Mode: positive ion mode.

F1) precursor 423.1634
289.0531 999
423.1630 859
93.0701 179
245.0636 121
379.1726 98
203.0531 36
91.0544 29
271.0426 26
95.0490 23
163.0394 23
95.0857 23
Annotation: C19H28NaO9+; most likely C19H28O9 as [M+Na]+. No structure assigned. Likely class: Prenol lipids. It comes off at 10.5 min.
Annotated peaks: 423.1630 C19H28NaO9+ precursor; 379.1726 C18H28NaO7+ (loss of CO2); 289.0531 C9H14NaO9+; 245.0636 C8H14NaO7+; 93.0701 C7H9+

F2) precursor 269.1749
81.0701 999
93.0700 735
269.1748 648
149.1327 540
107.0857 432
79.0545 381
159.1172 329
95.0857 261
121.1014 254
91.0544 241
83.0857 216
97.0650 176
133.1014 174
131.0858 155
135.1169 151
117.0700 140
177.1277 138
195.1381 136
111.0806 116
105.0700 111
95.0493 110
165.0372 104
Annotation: The ion is C15H25O4+. It comes off at 10.1 min.
Annotated peaks: 269.1748 C15H25O4+ precursor; 195.1381 C12H19O2+ (loss of C3H6O2); 177.1277 C12H17O+ (loss of C3H8O3); 159.1172 C12H15+; 149.1327 C11H17+; 135.1169 C10H15+; 133.1014 C10H13+; 131.0858 C10H11+; 121.1014 C9H13+; 117.0700 C9H9+; 111.0806 C7H11O+; 107.0857 C8H11+; 105.0700 C8H9+; 97.0650 C6H9O+; 95.0857 C7H11+; 95.0493 C6H7O+; 93.0700 C7H9+; 91.0544 C7H7+; 83.0857 C6H11+; 81.0701 C6H9+; 79.0545 C6H7+

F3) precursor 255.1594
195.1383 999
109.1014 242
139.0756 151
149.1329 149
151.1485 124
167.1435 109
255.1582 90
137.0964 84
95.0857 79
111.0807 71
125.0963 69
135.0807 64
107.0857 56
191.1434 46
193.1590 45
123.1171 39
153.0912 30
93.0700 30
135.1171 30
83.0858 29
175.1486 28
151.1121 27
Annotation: The ion is C14H23O4+. It comes off at 10.7 min.
Annotated peaks: 255.1582 C14H23O4+ precursor; 195.1383 C12H19O2+ (loss of C2H4O2); 193.1590 C13H21O+ (loss of CH2O3); 191.1434 C13H19O+ (loss of CH2O2 + H2O); 167.1435 C11H19O+ (loss of C3H4O3); 151.1485 C11H19+; 149.1329 C11H17+; 139.0756 C8H11O2+; 137.0964 C9H13O+; 135.0807 C9H11O+; 125.0963 C8H13O+; 111.0807 C7H11O+; 109.1014 C8H13+; 107.0857 C8H11+; 95.0857 C7H11+

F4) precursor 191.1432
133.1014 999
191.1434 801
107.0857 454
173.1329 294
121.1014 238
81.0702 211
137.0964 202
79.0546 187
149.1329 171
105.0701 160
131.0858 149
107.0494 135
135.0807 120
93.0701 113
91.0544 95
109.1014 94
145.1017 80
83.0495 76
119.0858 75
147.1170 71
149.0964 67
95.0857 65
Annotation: The ion is C13H19O+. It comes off at 10.4 min.
Annotated peaks: 191.1434 C13H19O+ precursor; 173.1329 C13H17+ (loss of H2O); 149.1329 C11H17+ (loss of C2H2O); 149.0964 C10H13O+ (loss of C3H6); 147.1170 C11H15+ (loss of C2H4O); 145.1017 C11H13+ (loss of C2H6O); 137.0964 C9H13O+ (loss of C4H6); 135.0807 C9H11O+ (loss of C4H8); 133.1014 C10H13+ (loss of C3H6O); 131.0858 C10H11+ (loss of C3H8O); 121.1014 C9H13+ (loss of C4H6O); 119.0858 C9H11+ (loss of C4H8O); 109.1014 C8H13+ (loss of C5H6O); 107.0857 C8H11+ (loss of C5H8O); 107.0494 C7H7O+ (loss of C6H12); 105.0701 C8H9+ (loss of C5H10O); 95.0857 C7H11+ (loss of C6H8O); 93.0701 C7H9+ (loss of C6H10O); 91.0544 C7H7+; 83.0495 C5H7O+; 81.0702 C6H9+; 79.0546 C6H7+

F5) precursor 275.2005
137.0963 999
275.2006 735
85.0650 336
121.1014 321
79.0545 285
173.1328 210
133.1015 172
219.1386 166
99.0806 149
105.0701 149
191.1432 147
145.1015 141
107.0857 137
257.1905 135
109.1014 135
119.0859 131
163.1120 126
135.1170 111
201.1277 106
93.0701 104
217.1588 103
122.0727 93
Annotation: The ion is C18H27O2+. It comes off at 10.4 min.
Annotated peaks: 275.2006 C18H27O2+ precursor; 257.1905 C18H25O+ (loss of H2O); 219.1386 C14H19O2+ (loss of C4H8); 217.1588 C15H21O+ (loss of C3H6O); 201.1277 C14H17O+ (loss of C4H10O); 191.1432 C13H19O+ (loss of C5H8O); 173.1328 C13H17+; 163.1120 C11H15O+; 145.1015 C11H13+; 137.0963 C9H13O+; 135.1170 C10H15+; 133.1015 C10H13+; 121.1014 C9H13+; 119.0859 C9H11+; 109.1014 C8H13+; 107.0857 C8H11+; 105.0701 C8H9+; 99.0806 C6H11O+; 93.0701 C7H9+; 85.0650 C5H9O+; 79.0545 C6H7+

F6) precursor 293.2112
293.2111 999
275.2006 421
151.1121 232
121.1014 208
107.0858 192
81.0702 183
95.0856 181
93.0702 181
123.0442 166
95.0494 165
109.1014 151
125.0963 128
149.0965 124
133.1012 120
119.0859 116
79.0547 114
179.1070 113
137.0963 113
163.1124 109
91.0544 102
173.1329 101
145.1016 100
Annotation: The ion is C18H29O3+. It comes off at 10.2 min.
Annotated peaks: 293.2111 C18H29O3+ precursor; 275.2006 C18H27O2+ (loss of H2O); 179.1070 C11H15O2+; 173.1329 C13H17+; 163.1124 C11H15O+; 151.1121 C10H15O+; 149.0965 C10H13O+; 145.1016 C11H13+; 137.0963 C9H13O+; 133.1012 C10H13+; 125.0963 C8H13O+; 123.0442 C7H7O2+; 121.1014 C9H13+; 119.0859 C9H11+; 109.1014 C8H13+; 107.0858 C8H11+; 95.0856 C7H11+; 95.0494 C6H7O+; 93.0702 C7H9+; 91.0544 C7H7+; 81.0702 C6H9+; 79.0547 C6H7+

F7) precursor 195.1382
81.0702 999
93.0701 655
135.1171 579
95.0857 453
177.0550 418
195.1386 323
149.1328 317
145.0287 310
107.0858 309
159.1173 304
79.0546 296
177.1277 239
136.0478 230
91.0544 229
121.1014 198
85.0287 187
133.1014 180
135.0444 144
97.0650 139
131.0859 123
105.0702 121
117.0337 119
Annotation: The ion is C12H19O2+. It comes off at 10.6 min.
Annotated peaks: 195.1386 C12H19O2+ precursor; 177.1277 C12H17O+ (loss of H2O); 159.1173 C12H15+ (loss of 2 H2O); 149.1328 C11H17+ (loss of CH2O2); 135.1171 C10H15+ (loss of C2H4O2); 133.1014 C10H13+ (loss of C2H6O2); 131.0859 C10H11+ (loss of C2H8O2); 121.1014 C9H13+ (loss of C3H6O2); 107.0858 C8H11+ (loss of C4H8O2); 105.0702 C8H9+ (loss of C4H10O2); 97.0650 C6H9O+ (loss of C6H10O); 95.0857 C7H11+; 93.0701 C7H9+; 91.0544 C7H7+; 85.0287 C4H5O2+; 81.0702 C6H9+; 79.0546 C6H7+

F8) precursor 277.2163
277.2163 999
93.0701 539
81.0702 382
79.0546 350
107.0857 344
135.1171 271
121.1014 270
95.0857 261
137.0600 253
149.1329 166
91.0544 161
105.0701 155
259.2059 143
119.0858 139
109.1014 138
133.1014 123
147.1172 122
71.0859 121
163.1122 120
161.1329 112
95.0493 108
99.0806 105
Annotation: The ion is C18H29O2+. It comes off at 10.7 min.
Annotated peaks: 277.2163 C18H29O2+ precursor; 259.2059 C18H27O+ (loss of H2O); 163.1122 C11H15O+; 161.1329 C12H17+; 149.1329 C11H17+; 147.1172 C11H15+; 137.0600 C8H9O2+; 135.1171 C10H15+; 133.1014 C10H13+; 121.1014 C9H13+; 119.0858 C9H11+; 109.1014 C8H13+; 107.0857 C8H11+; 105.0701 C8H9+; 99.0806 C6H11O+; 95.0857 C7H11+; 95.0493 C6H7O+; 93.0701 C7H9+; 91.0544 C7H7+; 81.0702 C6H9+; 79.0546 C6H7+; 71.0859 C5H11+

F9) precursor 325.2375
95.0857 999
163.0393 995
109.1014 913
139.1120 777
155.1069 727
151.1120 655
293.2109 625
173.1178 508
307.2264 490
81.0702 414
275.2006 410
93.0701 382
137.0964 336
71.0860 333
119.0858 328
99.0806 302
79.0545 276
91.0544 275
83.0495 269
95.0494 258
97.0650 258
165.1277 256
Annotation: C19H33O4+; most likely C19H32O4 as [M+H]+. No structure assigned. It comes off at 10.0 min.
Annotated peaks: 307.2264 C19H31O3+ (loss of H2O); 293.2109 C18H29O3+ (loss of CH4O); 275.2006 C18H27O2+ (loss of CH6O2); 173.1178 C9H17O3+; 165.1277 C11H17O+; 155.1069 C9H15O2+; 151.1120 C10H15O+; 139.1120 C9H15O+; 137.0964 C9H13O+; 119.0858 C9H11+; 109.1014 C8H13+; 99.0806 C6H11O+; 97.0650 C6H9O+; 95.0857 C7H11+; 95.0494 C6H7O+; 93.0701 C7H9+; 91.0544 C7H7+; 83.0495 C5H7O+; 81.0702 C6H9+; 79.0545 C6H7+; 71.0860 C5H11+

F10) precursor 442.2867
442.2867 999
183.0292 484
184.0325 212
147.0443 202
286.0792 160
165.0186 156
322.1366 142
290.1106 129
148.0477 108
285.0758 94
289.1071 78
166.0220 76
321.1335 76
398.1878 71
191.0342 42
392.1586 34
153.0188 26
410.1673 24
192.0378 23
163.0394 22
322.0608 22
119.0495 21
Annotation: Not annotated. It comes off at 10.1 min.

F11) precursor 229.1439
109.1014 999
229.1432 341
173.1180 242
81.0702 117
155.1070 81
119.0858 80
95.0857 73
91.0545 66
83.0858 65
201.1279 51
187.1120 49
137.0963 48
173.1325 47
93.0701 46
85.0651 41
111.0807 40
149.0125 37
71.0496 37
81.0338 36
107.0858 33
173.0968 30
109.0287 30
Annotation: C12H21O4+; most likely C12H20O4 as [M+H]+. No structure assigned. It comes off at 10.2 min.
Annotated peaks: 229.1432 C12H21O4+ precursor; 173.1180 C9H17O3+ (loss of C3H4O); 155.1070 C9H15O2+ (loss of C3H6O2); 137.0963 C9H13O+ (loss of C3H8O3); 119.0858 C9H11+; 111.0807 C7H11O+; 109.1014 C8H13+; 95.0857 C7H11+; 93.0701 C7H9+; 91.0545 C7H7+; 85.0651 C5H9O+; 83.0858 C6H11+; 81.0702 C6H9+

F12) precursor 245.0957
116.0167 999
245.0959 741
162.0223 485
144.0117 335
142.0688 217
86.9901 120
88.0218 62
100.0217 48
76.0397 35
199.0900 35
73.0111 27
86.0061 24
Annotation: C10H17N2O3S+; most likely C10H16N2O3S as [M+H]+. No structure assigned. Likely class: Carboxylic acids and derivatives. It comes off at 10.1 min.
Annotated peaks: 245.0959 C10H17N2O3S+ precursor; 162.0223 C5H8NO3S+ (loss of C5H9N); 144.0117 C5H6NO2S+; 142.0688 C7H12NS+; 116.0167 C4H6NOS+; 100.0217 C4H6NS+; 88.0218 C3H6NS+; 86.9901 C3H3OS+

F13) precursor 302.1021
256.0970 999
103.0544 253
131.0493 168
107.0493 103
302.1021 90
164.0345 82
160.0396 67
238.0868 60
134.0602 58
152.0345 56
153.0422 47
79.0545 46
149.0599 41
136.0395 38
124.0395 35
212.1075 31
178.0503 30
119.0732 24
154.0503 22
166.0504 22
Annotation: C16H16NO5+; most likely C16H15NO5 as [M+H]+. No structure assigned. Likely class: Carboxylic acids and derivatives. It comes off at 10.1 min.
Candidates for C16H15NO5 [M+H]+, with the chance of each: 14% O=C(O)c1ccc(O)c(NC(Cc2ccccc2)C(=O)O)c1; 86% not listed
Annotated peaks: 302.1021 C16H16NO5+ precursor; 256.0970 C15H14NO3+ (loss of CH2O2); 238.0868 C15H12NO2+ (loss of CH2O2 + H2O); 164.0345 C8H6NO3+; 160.0396 C9H6NO2+; 152.0345 C7H6NO3+; 149.0599 C9H9O2+; 134.0602 C8H8NO+; 131.0493 C9H7O+; 107.0493 C7H7O+; 103.0544 C8H7+; 79.0545 C6H7+

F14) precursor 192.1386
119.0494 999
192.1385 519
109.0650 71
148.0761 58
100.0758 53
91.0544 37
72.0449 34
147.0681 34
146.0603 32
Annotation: [M+H]+ of DEET (C12H17NO); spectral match. CCN(CC)C(=O)c1cccc(C)c1 Stereochemistry is not determined. Compound class: Benzenoids > Benzene and substituted derivatives. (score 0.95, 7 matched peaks). It comes off at 10.5 min.
Annotated peaks: 192.1385 C12H18NO+ precursor; 119.0494 C8H7O+ (loss of C4H11N); 109.0650 C7H9O+ (loss of C5H9N); 100.0758 C5H10NO+ (loss of C7H8); 91.0544 C7H7+; 72.0449 C3H6NO+

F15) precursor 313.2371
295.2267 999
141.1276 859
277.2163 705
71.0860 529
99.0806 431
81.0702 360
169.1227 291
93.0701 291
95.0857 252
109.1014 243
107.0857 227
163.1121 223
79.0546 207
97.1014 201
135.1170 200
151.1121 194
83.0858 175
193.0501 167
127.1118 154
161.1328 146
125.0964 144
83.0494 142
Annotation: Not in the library, but it fragments like FA 18:2;O offset by +15.9949 = +O. Formula C18H32O4, [M+H]+. The link is tentative. It comes off at 10.4 min.
Annotated peaks: 295.2267 C18H31O3+ (loss of H2O); 277.2163 C18H29O2+ (loss of 2 H2O); 169.1227 C10H17O2+; 163.1121 C11H15O+; 161.1328 C12H17+; 151.1121 C10H15O+; 135.1170 C10H15+; 127.1118 C8H15O+; 125.0964 C8H13O+; 109.1014 C8H13+; 107.0857 C8H11+; 99.0806 C6H11O+; 97.1014 C7H13+; 95.0857 C7H11+; 93.0701 C7H9+; 83.0858 C6H11+; 83.0494 C5H7O+; 81.0702 C6H9+; 79.0546 C6H7+; 71.0860 C5H11+

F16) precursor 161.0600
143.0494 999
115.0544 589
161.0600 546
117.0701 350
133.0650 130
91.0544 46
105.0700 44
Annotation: C10H9O2+; most likely C10H8O2 as [M+H]+. No structure assigned. It comes off at 10.0 min.
Annotated peaks: 161.0600 C10H9O2+ precursor; 143.0494 C10H7O+ (loss of H2O); 133.0650 C9H9O+ (loss of CO); 117.0701 C9H9+ (loss of CO2); 115.0544 C9H7+ (loss of CH2O2); 105.0700 C8H9+ (loss of C2O2); 91.0544 C7H7+ (loss of C3H2O2)

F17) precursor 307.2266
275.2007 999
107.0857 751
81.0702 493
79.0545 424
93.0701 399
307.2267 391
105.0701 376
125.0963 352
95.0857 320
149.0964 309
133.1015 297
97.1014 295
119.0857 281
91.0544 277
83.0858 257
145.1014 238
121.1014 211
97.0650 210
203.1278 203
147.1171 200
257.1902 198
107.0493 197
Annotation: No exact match. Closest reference: FA 18:2;O3 ([M+H-2H2O]+ 293.2111), shifted by +14.0157 (+CH2). That gives C19H31O3+. Probably one more CH2 (methylated form or homolog); the site is not known. It comes off at 10.4 min.
Annotated peaks: 307.2267 C19H31O3+ precursor; 275.2007 C18H27O2+ (loss of CH4O); 257.1902 C18H25O+ (loss of CH6O2); 149.0964 C10H13O+; 147.1171 C11H15+; 145.1014 C11H13+; 133.1015 C10H13+; 125.0963 C8H13O+; 121.1014 C9H13+; 119.0857 C9H11+; 107.0857 C8H11+; 107.0493 C7H7O+; 105.0701 C8H9+; 97.1014 C7H13+; 97.0650 C6H9O+; 95.0857 C7H11+; 93.0701 C7H9+; 91.0544 C7H7+; 83.0858 C6H11+; 81.0702 C6H9+; 79.0545 C6H7+

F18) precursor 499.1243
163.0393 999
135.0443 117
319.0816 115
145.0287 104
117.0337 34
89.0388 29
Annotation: C25H24O12, seen as [M+H-H2O]+. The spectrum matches Isochlorogenic acid A, C1(O)C(OC(=O)C=Cc2ccc(O)c(O)c2)CC(O)(C(=O)O)CC1OC(=O)C=Cc1ccc(O)c(O)c1 (MSI level 2). The isomer Cynarin (O=C(C=Cc1ccc(O)c(O)c1)OC1CC(OC(=O)C=Cc2ccc(O)c(O)c2)(C(=O)O)CC(O)C1O) fits about as well. Belongs to Organic oxygen compounds / Organooxygen compounds. It comes off at 10.2 min.
Annotated peaks: 319.0816 C16H15O7+; 163.0393 C9H7O3+; 145.0287 C9H5O2+; 135.0443 C8H7O2+; 117.0337 C8H5O+; 89.0388 C7H5+

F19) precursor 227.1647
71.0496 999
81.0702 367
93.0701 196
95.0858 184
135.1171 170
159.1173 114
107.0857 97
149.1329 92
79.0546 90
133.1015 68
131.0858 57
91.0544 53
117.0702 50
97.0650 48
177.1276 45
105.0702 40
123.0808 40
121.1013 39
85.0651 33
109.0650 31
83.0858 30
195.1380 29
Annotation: The ion is C13H23O3+. It comes off at 10.6 min.
Annotated peaks: 177.1276 C12H17O+ (loss of CH6O2); 159.1173 C12H15+ (loss of CH8O3); 149.1329 C11H17+ (loss of C2H6O3); 135.1171 C10H15+ (loss of C3H8O3); 133.1015 C10H13+ (loss of C3H10O3); 131.0858 C10H11+ (loss of C3H12O3); 117.0702 C9H9+; 107.0857 C8H11+; 97.0650 C6H9O+; 95.0858 C7H11+; 93.0701 C7H9+; 91.0544 C7H7+; 81.0702 C6H9+; 79.0546 C6H7+; 71.0496 C4H7O+

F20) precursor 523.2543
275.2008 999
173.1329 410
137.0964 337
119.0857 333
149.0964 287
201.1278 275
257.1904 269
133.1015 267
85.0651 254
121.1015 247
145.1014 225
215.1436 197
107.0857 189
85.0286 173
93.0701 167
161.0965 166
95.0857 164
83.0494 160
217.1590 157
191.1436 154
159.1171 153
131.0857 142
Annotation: The ion is C27H39O10+. It comes off at 10.4 min.
Annotated peaks: 275.2008 C18H27O2+; 257.1904 C18H25O+; 217.1590 C15H21O+; 215.1436 C15H19O+; 201.1278 C14H17O+; 191.1436 C13H19O+; 173.1329 C13H17+; 161.0965 C11H13O+; 159.1171 C12H15+; 149.0964 C10H13O+; 145.1014 C11H13+; 137.0964 C9H13O+; 133.1015 C10H13+; 131.0857 C10H11+; 121.1015 C9H13+; 119.0857 C9H11+; 107.0857 C8H11+; 95.0857 C7H11+; 93.0701 C7H9+; 85.0651 C5H9O+; 85.0286 C4H5O2+; 83.0494 C5H7O+

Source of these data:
Organism: Solanum lycopersicum
MS platform: Q Exactive
Preparation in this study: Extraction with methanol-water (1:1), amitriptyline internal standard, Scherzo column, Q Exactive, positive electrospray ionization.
Extract: methanol-water (1:1)
Material: Core
Method: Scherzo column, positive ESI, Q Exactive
Dataset: Tomato Endophyte Positive Mode
Keywords: Tomato, Endophyte
MassIVE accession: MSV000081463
